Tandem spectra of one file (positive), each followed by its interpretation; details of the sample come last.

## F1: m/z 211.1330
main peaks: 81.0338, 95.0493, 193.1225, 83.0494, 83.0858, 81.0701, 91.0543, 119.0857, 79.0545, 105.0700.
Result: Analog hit: Brassylic acid | O=C(O)CCCCCCCCCCCC(=O)O | [M+H-H2O]+ | delta -16.0313 | -CH4. That gives C12H19O3+. The formula is firmer than the structure. RT = 621 s.
Annotated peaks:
193.1225 C12H17O2+ (H2O lost)
119.0857 C9H11+ (C3H8O3 lost)
105.0700 C8H9+ (C4H10O3 lost)
95.0493 C6H7O+ (C6H12O2 lost)
91.0543 C7H7+ (C5H12O3 lost)
83.0858 C6H11+ (C6H8O3 lost)
83.0494 C5H7O+ (C7H12O2 lost)
81.0701 C6H9+ (C6H10O3 lost)
81.0338 C5H5O+ (C7H14O2 lost)
79.0545 C6H7+ (C6H12O3 lost)

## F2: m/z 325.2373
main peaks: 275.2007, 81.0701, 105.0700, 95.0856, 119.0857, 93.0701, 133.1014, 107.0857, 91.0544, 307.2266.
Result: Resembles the [M+H-H2O]+ spectrum of FA 18:2;O3 (m/z 311.2217); the precursor differs by +CH2. That gives C19H33O4+. Suggests one more CH2 (methylated form or homolog). The link is tentative. RT = 619 s.
Annotated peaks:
307.2266 C19H31O3+ (H2O lost)
275.2007 C18H27O2+ (CH6O2 lost)
133.1014 C10H13+ (C9H20O4 lost)
119.0857 C9H11+
107.0857 C8H11+
105.0700 C8H9+
95.0856 C7H11+
93.0701 C7H9+
91.0544 C7H7+
81.0701 C6H9+

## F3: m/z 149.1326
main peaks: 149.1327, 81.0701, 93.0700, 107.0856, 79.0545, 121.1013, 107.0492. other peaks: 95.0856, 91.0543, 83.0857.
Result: Composition C11H17+; not identified further. RT = 618 s.
Annotated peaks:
149.1327 C11H17+ precursor
121.1013 C9H13+ (C2H4 lost)
107.0856 C8H11+ (C3H6 lost)
95.0856 C7H11+ (C4H6 lost)
93.0700 C7H9+ (C4H8 lost)
91.0543 C7H7+ (C4H10 lost)
83.0857 C6H11+ (C5H6 lost)
81.0701 C6H9+ (C5H8 lost)
79.0545 C6H7+ (C5H10 lost)

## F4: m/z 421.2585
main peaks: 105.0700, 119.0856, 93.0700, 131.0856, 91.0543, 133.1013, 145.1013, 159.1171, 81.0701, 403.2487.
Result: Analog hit: Bufalin | CC12CCC(O)CC1CCC1C2CCC2(C)C(c3ccc(=O)oc3)CCC12O | [M+H]+ | delta +34.0055 | +H2O2. So [M+H]+ of C24H36O6. Probably two hydroxyls across a double bond; the site is not known. The scaffold is a hypothesis. RT = 622 s.
Annotated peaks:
403.2487 C24H35O5+ (H2O lost)
159.1171 C12H15+
145.1013 C11H13+
133.1013 C10H13+
131.0856 C10H11+
119.0856 C9H11+
105.0700 C8H9+
93.0700 C7H9+
91.0543 C7H7+
81.0701 C6H9+

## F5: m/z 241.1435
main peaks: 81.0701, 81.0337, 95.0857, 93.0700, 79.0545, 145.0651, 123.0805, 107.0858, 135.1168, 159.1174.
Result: Composition C13H21O4+; not identified further. RT = 620 s.
Annotated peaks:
159.1174 C12H15+ (CH6O4 lost)
145.0651 C10H9O+ (C3H12O3 lost)
135.1168 C10H15+ (C3H6O4 lost)
123.0805 C8H11O+ (C5H10O3 lost)
107.0858 C8H11+ (C5H10O4 lost)
95.0857 C7H11+ (C6H10O4 lost)
93.0700 C7H9+ (C6H12O4 lost)
81.0701 C6H9+ (C7H12O4 lost)
81.0337 C5H5O+ (C8H16O3 lost)
79.0545 C6H7+ (C7H14O4 lost)

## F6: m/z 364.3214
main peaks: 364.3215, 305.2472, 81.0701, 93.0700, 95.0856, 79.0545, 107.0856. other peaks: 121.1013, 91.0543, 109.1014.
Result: C23H42NO2+; most likely C23H42NO2 as [M]+. No structure assigned. Likely class: Organonitrogen compounds. RT = 622 s.
Annotated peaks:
364.3215 C23H42NO2+ precursor
305.2472 C20H33O2+ (C3H9N lost)
121.1013 C9H13+
109.1014 C8H13+
107.0856 C8H11+
95.0856 C7H11+
93.0700 C7H9+
91.0543 C7H7+
81.0701 C6H9+
79.0545 C6H7+

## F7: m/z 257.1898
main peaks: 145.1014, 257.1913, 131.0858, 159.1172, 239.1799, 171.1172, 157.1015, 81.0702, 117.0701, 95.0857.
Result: Composition C18H25O+; not identified further. RT = 619 s.
Annotated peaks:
257.1913 C18H25O+ precursor
239.1799 C18H23+ (H2O lost)
171.1172 C13H15+ (C5H10O lost)
159.1172 C12H15+ (C6H10O lost)
157.1015 C12H13+ (C6H12O lost)
145.1014 C11H13+ (C7H12O lost)
131.0858 C10H11+ (C8H14O lost)
117.0701 C9H9+ (C9H16O lost)
95.0857 C7H11+ (C11H14O lost)
81.0702 C6H9+ (C12H16O lost)

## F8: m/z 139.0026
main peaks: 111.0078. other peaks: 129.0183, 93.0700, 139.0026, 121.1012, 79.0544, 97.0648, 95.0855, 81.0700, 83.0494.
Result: Composition C6H3O4+; not identified further. RT = 623 s.
Structure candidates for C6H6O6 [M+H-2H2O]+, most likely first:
Aconitic acid, O=C(O)C=C(CC(=O)O)C(=O)O 30%
none of these 70%
Annotated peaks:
139.0026 C6H3O4+ precursor
111.0078 C5H3O3+ (CO lost)

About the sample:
Study organism: Solanum lycopersicum
MS platform: Q Exactive
Study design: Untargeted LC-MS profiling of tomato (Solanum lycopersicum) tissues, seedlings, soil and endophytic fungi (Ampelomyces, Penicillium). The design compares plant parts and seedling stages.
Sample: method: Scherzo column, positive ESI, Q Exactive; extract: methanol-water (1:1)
Study: Tomato Endophyte Positive Mode
Accession: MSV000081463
